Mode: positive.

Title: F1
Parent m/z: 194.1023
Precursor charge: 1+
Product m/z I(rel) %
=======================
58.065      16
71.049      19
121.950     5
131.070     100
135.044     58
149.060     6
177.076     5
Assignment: Ion C7H16NO5+, likely [M+NH4]+ of C7H12O5; structure open. (p = 0.94). RT = 7.2 min.
Structure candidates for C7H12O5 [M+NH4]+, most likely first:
2-Isopropylmalic acid, CC(C)C(O)(CC(=O)O)C(=O)O: 0.21
other: 0.79
Assigned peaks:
177.076 C7H13O5+
131.070 C6H11O3+
71.049 C4H7O+

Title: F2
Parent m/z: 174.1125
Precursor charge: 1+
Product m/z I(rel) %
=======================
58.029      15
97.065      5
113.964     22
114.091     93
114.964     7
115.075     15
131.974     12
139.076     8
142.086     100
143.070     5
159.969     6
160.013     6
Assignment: Ion C8H16NO3+, likely [M+H]+ of C8H15NO3; structure open. (p = 0.92). RT = 7.2 min.
Assigned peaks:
143.070 C7H11O3+
142.086 C7H12NO2+
139.076 C8H11O2+
115.075 C6H11O2+
114.091 C6H12NO+
97.065 C6H9O+
58.029 C2H4NO+

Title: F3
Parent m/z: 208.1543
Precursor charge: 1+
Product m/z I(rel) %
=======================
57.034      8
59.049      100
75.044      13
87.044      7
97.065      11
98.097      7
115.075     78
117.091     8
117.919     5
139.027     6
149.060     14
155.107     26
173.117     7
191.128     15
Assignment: Composition C9H22NO4+; not identified further. Class: Organooxygen compounds. (p = 1.00). RT = 7.3 min.
Assigned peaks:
191.128 C9H19O4+
173.117 C9H17O3+
155.107 C9H15O2+
117.091 C6H13O2+
115.075 C6H11O2+
97.065 C6H9O+
87.044 C4H7O2+
75.044 C3H7O2+
59.049 C3H7O+
57.034 C3H5O+

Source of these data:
MS platform: Q Exactive HF
Preparation in this study: Reverse phase Acquity HSS T3 column (2.1 x 150 mm, 1.8 um); A water with 0.1% formic acid, B methanol; Q Exactive HF, data dependent MS/MS, positive mode.
Method: reverse phase, positive mode, data dependent acquisition, Q Exactive HF
Run type: pooled QC
Dataset: Komagataella phaffii metabolites RP MeOH
